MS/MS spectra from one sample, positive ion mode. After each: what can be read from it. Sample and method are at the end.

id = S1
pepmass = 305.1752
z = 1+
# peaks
109.0651 17 [C7H9O+], 119.0858 16 [C9H11+], 151.0758 16 [C9H11O2+]
157.1015 18 [C12H13+], 159.1172 22 [C12H15+], 171.1169 17 [C13H15+]
175.1123 16 [C12H15O+], 177.1276 28 [C12H17O+], 181.0865 26 [C10H13O3+]
199.1486 15 [C15H19+], 201.1275 17 [C14H17O+], 203.1072 16 [C13H15O2+]
205.1227 17 [C13H17O2+], 227.1435 18 [C16H19O+ (C2H6O3 lost)], 241.1589 19 [C17H21O+ (CH2O2 + H2O lost)]
245.1171 15 [C15H17O3+ (C3H8O lost)], 245.1540 23 [C16H21O2+ (C2H4O2 lost)], 259.1699 48 [C17H23O2+ (CH2O2 lost)]
263.9885 17, 269.1542 19 [C18H21O2+ (2 H2O lost)], 287.1648 48 [C18H23O3+ (H2O lost)]
305.1755 100 [precursor]
Assignment: Ion formula C18H25O4+; adduct and structure open. It comes off at 7.6 min.

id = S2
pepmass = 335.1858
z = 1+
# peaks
93.0701 28 [C7H9+], 95.0858 30 [C7H11+], 107.0857 29 [C8H11+]
109.1014 28 [C8H13+], 119.0858 34 [C9H11+], 133.1013 33 [C10H13+]
135.0805 26 [C9H11O+], 145.1014 26 [C11H13+], 149.0963 26 [C10H13O+]
151.0759 29 [C9H11O2+], 157.1017 28 [C12H13+], 159.1171 26 [C12H15+]
171.1172 29 [C13H15+], 215.1072 31 [C14H15O2+], 243.1384 34 [C16H19O2+ (C3H8O3 lost)]
257.1543 36 [C17H21O2+ (C2H6O3 lost)], 271.1697 39 [C18H23O2+ (CH2O2 + H2O lost)], 289.1801 35 [C18H25O3+ (CH2O2 lost)]
299.1649 36 [C19H23O3+ (2 H2O lost)], 303.1600 42 [C18H23O4+ (CH4O lost)], 317.1753 59 [C19H25O4+ (H2O lost)]
335.1862 100 [precursor]
Assignment: Ion formula C19H27O5+; adduct and structure open. It comes off at 7.8 min.

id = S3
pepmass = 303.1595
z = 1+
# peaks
81.0701 15 [C6H9+], 99.0441 17 [C5H7O2+], 105.0701 20 [C8H9+]
107.0857 17 [C8H11+], 109.0651 16 [C7H9O+], 119.0858 21 [C9H11+]
133.1013 16 [C10H13+], 145.1017 16 [C11H13+], 157.1014 20 [C12H13+]
159.1169 15 [C12H15+], 171.1171 18 [C13H15+], 175.1119 16 [C12H15O+]
183.1167 19 [C14H15+], 197.1326 23 [C15H17+], 225.1287 16 [C16H17O+ (C2H6O3 lost)]
239.1429 18 [C17H19O+ (CH2O2 + H2O lost)], 243.1012 16 [C15H15O3+ (C3H8O lost)], 243.1382 29 [C16H19O2+ (C2H4O2 lost)]
257.1544 36 [C17H21O2+ (CH2O2 lost)], 285.1494 41 [C18H21O3+ (H2O lost)], 285.1848 24
303.1593 100 [precursor]
Assignment: Ion formula C18H23O4+; adduct and structure open. It comes off at 7.5 min.

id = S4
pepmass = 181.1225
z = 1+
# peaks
79.0545 3 [C6H7+], 81.0701 4 [C6H9+], 83.0495 2
83.0857 2 [C6H11+ (C5H6O2 lost)], 91.0544 2 [C7H7+ (C4H10O2 lost)], 93.0701 9 [C7H9+ (C4H8O2 lost)]
95.0494 2, 95.0856 5 [C7H11+ (C4H6O2 lost)], 97.0649 2 [C6H9O+ (C5H8O lost)]
107.0857 13 [C8H11+ (C3H6O2 lost)], 121.0650 12 [C8H9O+ (C3H8O lost)], 121.1014 15 [C9H13+ (C2H4O2 lost)]
123.0807 6 [C8H11O+ (C3H6O lost)], 125.0599 7 [C7H9O2+ (C4H8 lost)], 135.0809 3
135.1170 20 [C10H15+ (CH2O2 lost)], 139.0757 5 [C8H11O2+ (C3H6 lost)], 145.1014 5 [C11H13+ (2 H2O lost)]
149.0962 3, 163.0758 2, 163.1120 22 [C11H15O+ (H2O lost)]
181.1226 100 [precursor]
Assignment: Formula C11H16O2, ion [M+H]+. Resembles Dihydroactinidiolide (CC1(C)CCCC2(C)OC(=O)C=C12) but not peak for peak; possibly an isomer. Compound class: Organoheterocyclic compounds / Benzofurans. It comes off at 7.9 min.

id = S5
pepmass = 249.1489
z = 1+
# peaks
95.0493 90 [C6H7O+], 107.0857 19 [C8H11+], 111.0806 14 [C7H11O+]
119.0857 15 [C9H11+], 121.1014 15 [C9H13+], 133.1013 12 [C10H13+]
137.0599 25 [C8H9O2+], 147.0806 14 [C10H11O+], 147.1171 12 [C11H15+]
151.0755 18 [C9H11O2+ (C6H10O lost)], 161.0963 14 [C11H13O+ (C4H8O2 lost)], 171.1171 11 [C13H15+ (C2H6O3 lost)]
175.1120 11 [C12H15O+ (C3H6O2 lost)], 189.0911 23 [C12H13O2+ (C3H8O lost)], 189.1277 17 [C13H17O+ (C2H4O2 lost)]
193.0863 15 [C11H13O3+ (C4H8 lost)], 203.1069 10 [C13H15O2+ (C2H6O lost)], 203.1435 15 [C14H19O+ (CH2O2 lost)]
207.1382 12 [C13H19O2+ (C2H2O lost)], 231.1025 16, 231.1383 41 [C15H19O2+ (H2O lost)]
249.1490 100 [precursor]
Assignment: Ion formula C15H21O3+; adduct and structure open. It comes off at 7.8 min.

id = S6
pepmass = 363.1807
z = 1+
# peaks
95.0856 22 [C7H11+], 107.0857 31 [C8H11+], 109.1013 24 [C8H13+]
119.0858 28 [C9H11+], 123.0806 24 [C8H11O+], 133.1013 28 [C10H13+]
135.0808 22 [C9H11O+], 145.1011 23 [C11H13+], 157.1016 27 [C12H13+]
159.1171 26 [C12H15+], 183.1173 24 [C14H15+], 257.1542 26 [C17H21O2+]
271.1676 27, 281.1541 24 [C19H21O2+ (CH6O4 lost)], 285.1490 38 [C18H21O3+ (C2H6O3 lost)]
299.1651 43 [C19H23O3+ (CH2O2 + H2O lost)], 303.1602 24 [C18H23O4+ (C2H4O2 lost)], 317.1752 40 [C19H25O4+ (CH2O2 lost)]
327.1594 39 [C20H23O4+ (2 H2O lost)], 345.1702 77 [C20H25O5+ (H2O lost)], 345.2073 29
363.1800 100 [precursor]
Assignment: Ion C20H27O6+, likely [M+H]+ of C20H26O6; structure open. It comes off at 7.8 min.

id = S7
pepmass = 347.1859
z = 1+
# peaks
81.0702 18 [C6H9+], 93.0700 17 [C7H9+], 105.0701 16 [C8H9+]
107.0857 24 [C8H11+], 119.0858 19 [C9H11+], 121.1014 16 [C9H13+]
133.1015 18 [C10H13+], 135.0805 20 [C9H11O+], 145.1013 19 [C11H13+]
157.1013 22 [C12H13+], 171.1169 22 [C13H15+], 199.1118 16 [C14H15O+]
227.1430 16 [C16H19O+], 255.1748 16 [C18H23O+ (C2H4O4 lost)], 269.1542 24 [C18H21O2+ (C2H6O3 lost)]
283.1696 31 [C19H23O2+ (CH2O2 + H2O lost)], 287.1650 23 [C18H23O3+ (C2H4O2 lost)], 301.1805 41 [C19H25O3+ (CH2O2 lost)]
311.1648 26 [C20H23O3+ (2 H2O lost)], 315.1602 17 [C19H23O4+ (CH4O lost)], 329.1753 55 [C20H25O4+ (H2O lost)]
347.1856 100 [precursor]
Assignment: Ion formula C20H27O5+; adduct and structure open. It comes off at 7.8 min.

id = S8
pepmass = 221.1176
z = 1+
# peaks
95.0856 17 [C7H11+], 105.0701 27 [C8H9+], 107.0856 21 [C8H11+]
113.0597 17 [C6H9O2+], 119.0858 39 [C9H11+], 121.1014 17 [C9H13+]
133.1015 43 [C10H13+ (C3H4O3 lost)], 135.0807 22 [C9H11O+ (C4H6O2 lost)], 137.0601 20 [C8H9O2+ (C5H8O lost)]
147.0809 17 [C10H11O+ (C3H6O2 lost)], 147.1171 31 [C11H15+ (C2H2O3 lost)], 161.0600 24 [C10H9O2+ (C3H8O lost)]
161.0964 79 [C11H13O+ (C2H4O2 lost)], 161.1329 25, 165.0551 20 [C9H9O3+ (C4H8 lost)]
175.1120 42 [C12H15O+ (CH2O2 lost)], 177.1277 28 [C12H17O+ (CO2 lost)], 179.1070 39 [C11H15O2+ (C2H2O lost)]
189.0911 19 [C12H13O2+ (CH4O lost)], 203.1068 34 [C13H15O2+ (H2O lost)], 203.1797 27
221.1169 100 [precursor]
Assignment: Ion C13H17O3+, likely [M+H]+ of C13H16O3; structure open. It comes off at 7.9 min.

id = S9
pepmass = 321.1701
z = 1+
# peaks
93.0700 17 [C7H9+], 107.0857 19 [C8H11+], 109.0650 18 [C7H9O+]
109.1013 16 [C8H13+], 119.0857 19 [C9H11+], 121.1014 16 [C9H13+]
133.1014 18 [C10H13+], 145.1015 20 [C11H13+], 157.1015 16 [C12H13+]
159.1172 18 [C12H15+], 171.1171 16 [C13H15+], 173.0965 17 [C12H13O+]
173.1327 16 [C13H17+], 215.1433 23 [C15H19O+], 243.1382 23 [C16H19O2+ (C2H6O3 lost)]
257.1541 29 [C17H21O2+ (CH2O2 + H2O lost)], 261.1483 25 [C16H21O3+ (C2H4O2 lost)], 275.1641 31 [C17H23O3+ (CH2O2 lost)]
285.1484 19 [C18H21O3+ (2 H2O lost)], 303.1590 47 [C18H23O4+ (H2O lost)], 303.1955 21
321.1687 100 [precursor]
Assignment: Ion C18H25O5+, likely [M+H]+ of C18H24O5; structure open. It comes off at 7.6 min.

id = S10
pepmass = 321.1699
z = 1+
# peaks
91.0544 9 [C7H7+], 107.0858 9 [C8H11+], 109.0652 8 [C7H9O+]
119.0858 10 [C9H11+], 133.1014 9 [C10H13+], 145.1013 9 [C11H13+]
157.1015 8 [C12H13+], 159.1172 10 [C12H15+], 171.1173 9 [C13H15+]
173.0964 9 [C12H13O+], 173.1324 8 [C13H17+], 197.1328 8 [C15H17+]
215.1075 9 [C14H15O2+], 215.1434 10 [C15H19O+], 243.1384 13 [C16H19O2+ (C2H6O3 lost)]
257.1541 17 [C17H21O2+ (CH2O2 + H2O lost)], 261.1491 12 [C16H21O3+ (C2H4O2 lost)], 275.1645 15 [C17H23O3+ (CH2O2 lost)]
285.1489 13 [C18H21O3+ (2 H2O lost)], 289.1441 8 [C17H21O4+ (CH4O lost)], 303.1595 26 [C18H23O4+ (H2O lost)]
321.1684 100 [precursor]
Assignment: Ion C18H25O5+, likely [M+H]+ of C18H24O5; structure open. It comes off at 7.7 min.

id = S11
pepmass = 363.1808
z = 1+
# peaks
83.0495 37 [C5H7O+], 95.0857 28 [C7H11+], 105.0701 27 [C8H9+]
107.0857 32 [C8H11+], 109.0650 26 [C7H9O+], 119.0859 27 [C9H11+]
123.0807 24 [C8H11O+], 133.1017 25 [C10H13+], 145.1015 28 [C11H13+]
157.1015 30 [C12H13+], 171.1170 29 [C13H15+], 183.1170 24 [C14H15+]
257.1544 31 [C17H21O2+], 271.1701 32 [C18H23O2+ (C2H4O4 lost)], 285.1489 32 [C18H21O3+ (C2H6O3 lost)]
299.1649 45 [C19H23O3+ (CH2O2 + H2O lost)], 303.1602 25 [C18H23O4+ (C2H4O2 lost)], 317.1755 44 [C19H25O4+ (CH2O2 lost)]
327.1594 34 [C20H23O4+ (2 H2O lost)], 345.1703 58 [C20H25O5+ (H2O lost)], 345.2075 27
363.1803 100 [precursor]
Assignment: Ion C20H27O6+, likely [M+H]+ of C20H26O6; structure open. It comes off at 7.9 min.

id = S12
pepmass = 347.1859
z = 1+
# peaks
81.0702 20 [C6H9+], 105.0700 19 [C8H9+], 107.0857 20 [C8H11+]
119.0857 24 [C9H11+], 131.0858 20 [C10H11+], 133.1014 24 [C10H13+]
135.0806 19 [C9H11O+], 145.1013 21 [C11H13+], 157.1014 23 [C12H13+]
159.1172 20 [C12H15+], 171.1173 23 [C13H15+], 197.1328 20 [C15H17+]
199.1115 19 [C14H15O+], 241.1590 21 [C17H21O+], 269.1541 25 [C18H21O2+ (C2H6O3 lost)]
283.1693 40 [C19H23O2+ (CH2O2 + H2O lost)], 287.1641 27 [C18H23O3+ (C2H4O2 lost)], 301.1800 37 [C19H25O3+ (CH2O2 lost)]
311.1641 31 [C20H23O3+ (2 H2O lost)], 315.1187 31, 329.1748 65 [C20H25O4+ (H2O lost)]
347.1846 100 [precursor]
Assignment: Ion formula C20H27O5+; adduct and structure open. It comes off at 7.7 min.

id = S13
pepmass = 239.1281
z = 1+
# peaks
83.0494 26 [C5H7O+], 89.0599 24 [C4H9O2+], 95.0857 20 [C7H11+]
105.0701 22 [C8H9+], 107.0858 33 [C8H11+], 109.1014 37 [C8H13+]
119.0858 35 [C9H11+], 121.1014 39 [C9H13+], 123.0806 42 [C8H11O+]
133.1014 38 [C10H13+], 137.0963 27 [C9H13O+], 151.1121 26 [C10H15O+ (C3H4O3 lost)]
161.0963 41 [C11H13O+ (C2H6O3 lost)], 165.0914 26 [C10H13O2+ (C3H6O2 lost)], 179.1070 100 [C11H15O2+ (C2H4O2 lost)]
181.0863 29 [C10H13O3+ (C3H6O lost)], 193.1225 33 [C12H17O2+ (CH2O2 lost)], 197.1175 68 [C11H17O3+ (C2H2O lost)]
207.1021 29 [C12H15O3+ (CH4O lost)], 221.1174 41 [C13H17O3+ (H2O lost)], 221.1532 25
239.1273 100 [precursor]
Assignment: Ion C13H19O4+, likely [M+H]+ of C13H18O4; structure open. It comes off at 7.6 min.

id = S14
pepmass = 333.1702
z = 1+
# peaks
107.0857 27 [C8H11+], 109.1014 47 [C8H13+], 119.0858 27 [C9H11+]
121.1015 22 [C9H13+], 135.0807 25 [C9H11O+], 145.1015 26 [C11H13+]
157.1015 30 [C12H13+], 159.1170 24 [C12H15+], 171.1171 33 [C13H15+]
199.1121 22 [C14H15O+], 213.1277 23 [C15H17O+], 227.1435 25 [C16H19O+]
241.1587 25 [C17H21O+ (C2H4O4 lost)], 255.1384 26 [C17H19O2+ (C2H6O3 lost)], 269.1542 36 [C18H21O2+ (CH2O2 + H2O lost)]
273.1494 30 [C17H21O3+ (C2H4O2 lost)], 287.1648 57 [C18H23O3+ (CH2O2 lost)], 297.1492 26 [C19H21O3+ (2 H2O lost)]
297.1852 22, 315.1598 63 [C19H23O4+ (H2O lost)], 315.1962 43
333.1693 100 [precursor]
Assignment: Ion formula C19H25O5+; adduct and structure open. It comes off at 7.8 min.

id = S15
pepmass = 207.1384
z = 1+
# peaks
85.0286 40 [C4H5O2+], 105.0700 17 [C8H9+], 107.0856 18 [C8H11+]
109.0650 24 [C7H9O+ (C6H10O lost)], 109.1014 14 [C8H13+ (C5H6O2 lost)], 111.0806 18 [C7H11O+ (C6H8O lost)]
119.0857 28 [C9H11+ (C4H8O2 lost)], 121.1013 16 [C9H13+ (C4H6O2 lost)], 123.0807 15 [C8H11O+ (C5H8O lost)]
123.1169 40 [C9H15+ (C4H4O2 lost)], 133.1014 17 [C10H13+ (C3H6O2 lost)], 147.0806 28 [C10H11O+ (C3H8O lost)]
147.1171 31 [C11H15+ (C2H4O2 lost)], 149.0963 31 [C10H13O+ (C3H6O lost)], 151.0755 14 [C9H11O2+ (C4H8 lost)]
161.0963 20 [C11H13O+ (C2H6O lost)], 161.1327 18 [C12H17+ (CH2O2 lost)], 165.1276 23 [C11H17O+ (C2H2O lost)]
175.0757 22, 189.0912 21, 189.1276 28 [C13H17O+ (H2O lost)]
207.1376 100 [precursor]
Assignment: Ion formula C13H19O2+; adduct and structure open. It comes off at 7.5 min.

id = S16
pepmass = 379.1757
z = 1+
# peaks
81.0702 32 [C6H9+], 95.0856 38 [C7H11+], 105.0702 37 [C8H9+]
107.0856 40 [C8H11+], 119.0857 37 [C9H11+], 133.1015 32 [C10H13+]
145.1015 36 [C11H13+], 149.0965 34 [C10H13O+], 171.1169 35 [C13H15+]
173.0965 36 [C12H13O+], 199.1121 33 [C14H15O+], 241.1228 37 [C16H17O2+]
255.1390 35 [C17H19O2+], 273.1494 37 [C17H21O3+], 287.1649 32 [C18H23O3+ (C2H4O4 lost)]
301.1442 41 [C18H21O4+ (C2H6O3 lost)], 315.1598 31 [C19H23O4+ (CH2O2 + H2O lost)], 315.1961 36
347.1482 32, 361.1627 39, 361.2043 37
379.1748 100 [precursor]
Assignment: Ion C20H27O7+, likely [M+H]+ of C20H26O7; structure open. It comes off at 7.8 min.

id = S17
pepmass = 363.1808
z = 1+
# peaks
95.0857 23 [C7H11+], 107.0857 24 [C8H11+], 119.0857 25 [C9H11+]
145.1014 23 [C11H13+], 157.1015 27 [C12H13+], 159.1172 24 [C12H15+]
171.1171 24 [C13H15+], 173.0961 22 [C12H13O+], 229.1226 21 [C15H17O2+]
239.1440 23 [C17H19O+], 243.1385 22 [C16H19O2+], 257.1542 27 [C17H21O2+]
267.1385 23 [C18H19O2+ (C2H8O4 lost)], 271.1697 27 [C18H23O2+ (C2H4O4 lost)], 285.1489 40 [C18H21O3+ (C2H6O3 lost)]
299.1649 41 [C19H23O3+ (CH2O2 + H2O lost)], 303.1600 27 [C18H23O4+ (C2H4O2 lost)], 317.1753 35 [C19H25O4+ (CH2O2 lost)]
327.1596 29 [C20H23O4+ (2 H2O lost)], 331.1548 22 [C19H23O5+ (CH4O lost)], 345.1703 62 [C20H25O5+ (H2O lost)]
363.1801 100 [precursor]
Assignment: Ion C20H27O6+, likely [M+H]+ of C20H26O6; structure open. It comes off at 7.7 min.

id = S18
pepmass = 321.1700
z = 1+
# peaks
95.0856 14 [C7H11+], 107.0857 16 [C8H11+], 119.0858 18 [C9H11+]
121.1014 14 [C9H13+], 133.1013 16 [C10H13+], 145.1013 16 [C11H13+]
157.1014 16 [C12H13+], 159.1171 19 [C12H15+], 173.1327 18 [C13H17+]
201.1278 16 [C14H17O+], 215.1072 16 [C14H15O2+], 215.1435 20 [C15H19O+]
229.1228 14 [C15H17O2+ (C3H8O3 lost)], 229.1591 15 [C16H21O+ (C2H4O4 lost)], 243.1385 25 [C16H19O2+ (C2H6O3 lost)]
257.1541 26 [C17H21O2+ (CH2O2 + H2O lost)], 261.1493 22 [C16H21O3+ (C2H4O2 lost)], 275.1646 26 [C17H23O3+ (CH2O2 lost)]
285.1491 23 [C18H21O3+ (2 H2O lost)], 303.1596 46 [C18H23O4+ (H2O lost)], 303.1960 15
321.1693 100 [precursor]
Assignment: Ion C18H25O5+, likely [M+H]+ of C18H24O5; structure open. It comes off at 7.5 min.

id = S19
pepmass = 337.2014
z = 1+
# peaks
97.0286 25 [C5H5O2+], 107.0857 10 [C8H11+], 123.0806 10 [C8H11O+]
133.1013 9 [C10H13+], 151.0756 34 [C9H11O2+], 161.0963 11 [C11H13O+]
171.1172 10 [C13H15+], 175.1120 11 [C12H15O+], 189.1278 13 [C13H17O+]
203.1070 9 [C13H15O2+], 207.1382 16 [C13H19O2+], 217.1230 13 [C14H17O2+]
231.1380 10 [C15H19O2+], 235.1333 78 [C14H19O3+], 245.1541 10 [C16H21O2+ (C3H8O3 lost)]
259.1334 12 [C16H19O3+ (C3H10O2 lost)], 273.1491 11 [C17H21O3+ (C2H8O2 lost)], 291.1598 10 [C17H23O4+ (C2H6O lost)]
305.1758 10 [C18H25O4+ (CH4O lost)], 319.1546 16, 319.1912 15 [C19H27O4+ (H2O lost)]
337.2017 100 [precursor]
Assignment: Ion formula C19H29O5+; adduct and structure open. It comes off at 7.7 min.

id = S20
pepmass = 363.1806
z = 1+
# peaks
93.0700 25 [C7H9+], 95.0856 25 [C7H11+], 107.0857 29 [C8H11+]
119.0857 31 [C9H11+], 121.1013 26 [C9H13+], 133.1014 27 [C10H13+]
157.1016 26 [C12H13+], 159.1172 28 [C12H15+], 171.1170 31 [C13H15+]
173.0965 25 [C12H13O+], 225.1279 25 [C16H17O+], 239.1441 25 [C17H19O+]
257.1544 35 [C17H21O2+], 267.1383 25 [C18H19O2+ (C2H8O4 lost)], 271.1697 33 [C18H23O2+ (C2H4O4 lost)]
285.1492 38 [C18H21O3+ (C2H6O3 lost)], 299.1650 56 [C19H23O3+ (CH2O2 + H2O lost)], 303.1598 31 [C18H23O4+ (C2H4O2 lost)]
317.1754 46 [C19H25O4+ (CH2O2 lost)], 327.1595 40 [C20H23O4+ (2 H2O lost)], 345.1704 70 [C20H25O5+ (H2O lost)]
363.1807 100 [precursor]
Assignment: Ion C20H27O6+, likely [M+H]+ of C20H26O6; structure open. It comes off at 7.6 min.

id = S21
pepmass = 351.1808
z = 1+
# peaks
95.0856 37 [C7H11+], 107.0857 54 [C8H11+], 109.0650 39 [C7H9O+]
109.1015 40 [C8H13+], 119.0858 43 [C9H11+], 133.1013 43 [C10H13+]
145.1013 42 [C11H13+], 157.1016 38 [C12H13+], 159.1171 48 [C12H15+]
171.1169 37 [C13H15+], 173.0966 38 [C12H13O+], 213.1278 37 [C15H17O+]
245.1537 46 [C16H21O2+], 255.1380 37 [C17H19O2+ (C2H8O4 lost)], 259.1337 39 [C16H19O3+ (C3H8O3 lost)]
259.1696 44 [C17H23O2+ (C2H4O4 lost)], 273.1490 56 [C17H21O3+ (C2H6O3 lost)], 287.1645 67 [C18H23O3+ (CH2O2 + H2O lost)]
305.1755 42 [C18H25O4+ (CH2O2 lost)], 315.1595 48 [C19H23O4+ (2 H2O lost)], 333.1702 91 [C19H25O5+ (H2O lost)]
351.1799 100 [precursor]
Assignment: Ion C19H27O6+, likely [M+H]+ of C19H26O6; structure open. It comes off at 7.6 min.

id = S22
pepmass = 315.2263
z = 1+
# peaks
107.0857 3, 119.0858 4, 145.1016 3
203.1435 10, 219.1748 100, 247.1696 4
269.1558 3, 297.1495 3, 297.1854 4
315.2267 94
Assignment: Unknown. It comes off at 7.8 min.

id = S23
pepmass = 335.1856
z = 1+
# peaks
107.0857 38 [C8H11+], 109.0651 31 [C7H9O+], 119.0857 41 [C9H11+]
133.1014 34 [C10H13+], 145.1013 37 [C11H13+], 157.1014 34 [C12H13+]
159.1170 41 [C12H15+], 171.1171 31 [C13H15+], 173.0965 31 [C12H13O+]
183.1172 29 [C14H15+], 187.1121 32 [C13H15O+], 201.1276 29 [C14H17O+]
229.1236 36 [C15H17O2+], 243.1384 30 [C16H19O2+ (C3H8O3 lost)], 257.1542 34 [C17H21O2+ (C2H6O3 lost)]
271.1697 58 [C18H23O2+ (CH2O2 + H2O lost)], 289.1441 30 [C17H21O4+ (C2H6O lost)], 289.1804 38 [C18H25O3+ (CH2O2 lost)]
299.1648 51 [C19H23O3+ (2 H2O lost)], 317.1384 30, 317.1754 100 [C19H25O4+ (H2O lost)]
335.1859 97 [precursor]
Assignment: Ion formula C19H27O5+; adduct and structure open. It comes off at 7.6 min.

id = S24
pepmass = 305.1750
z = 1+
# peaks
95.0856 21 [C7H11+], 107.0857 24 [C8H11+], 119.0858 22 [C9H11+]
133.1015 20 [C10H13+], 145.1013 24 [C11H13+], 157.1016 28 [C12H13+]
159.1170 22 [C12H15+], 161.0964 20 [C11H13O+], 171.1171 28 [C13H15+]
185.1329 23 [C14H17+], 187.1119 19 [C13H15O+], 199.1118 23 [C14H15O+]
217.1228 19 [C14H17O2+ (C4H8O2 lost)], 227.1433 22 [C16H19O+ (C2H6O3 lost)], 241.1591 23 [C17H21O+ (CH2O2 + H2O lost)]
245.1166 22, 245.1540 34 [C16H21O2+ (C2H4O2 lost)], 259.1702 35 [C17H23O2+ (CH2O2 lost)]
269.1542 26 [C18H21O2+ (2 H2O lost)], 287.1288 22, 287.1646 69 [C18H23O3+ (H2O lost)]
305.1750 100 [precursor]
Assignment: Level 3: related to the [M+H]+ ion of parthenolide, C=C1C(=O)OC2C1CCC(C)=CCCC1(C)OC21, with +C3H4O (+56.0262 Da). Ion C18H25O4+, neutral C18H24O4. The link is tentative. It comes off at 7.7 min.

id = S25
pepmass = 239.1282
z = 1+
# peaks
93.0701 9 [C7H9+], 105.0701 16 [C8H9+], 107.0857 16 [C8H11+]
109.0651 10 [C7H9O+], 109.1014 10 [C8H13+], 119.0858 23 [C9H11+]
121.1014 9 [C9H13+], 123.0807 14 [C8H11O+], 133.1014 32 [C10H13+]
135.0807 14 [C9H11O+], 137.0964 21 [C9H13O+], 147.0807 11 [C10H11O+ (C3H8O3 lost)]
151.1121 27 [C10H15O+ (C3H4O3 lost)], 161.0965 28 [C11H13O+ (C2H6O3 lost)], 163.1122 21 [C11H15O+ (C2H4O3 lost)]
165.0914 77 [C10H13O2+ (C3H6O2 lost)], 179.1070 35 [C11H15O2+ (C2H4O2 lost)], 180.1149 33
189.0913 9 [C12H13O2+ (CH6O2 lost)], 193.1227 60 [C12H17O2+ (CH2O2 lost)], 207.1020 95 [C12H15O3+ (CH4O lost)]
239.1280 100 [precursor]
Assignment: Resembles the [M+H]+ spectrum of Methyl jasmonate (CCC=CCC1C(=O)CCC1CC(=O)OC, m/z 225.1485); the precursor differs by +O -H2. So [M+H]+ of C13H18O4. The formula is firmer than the structure. It comes off at 7.9 min.

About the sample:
Source given for the study: environmental samples
Instrument: Q Exactive
Material: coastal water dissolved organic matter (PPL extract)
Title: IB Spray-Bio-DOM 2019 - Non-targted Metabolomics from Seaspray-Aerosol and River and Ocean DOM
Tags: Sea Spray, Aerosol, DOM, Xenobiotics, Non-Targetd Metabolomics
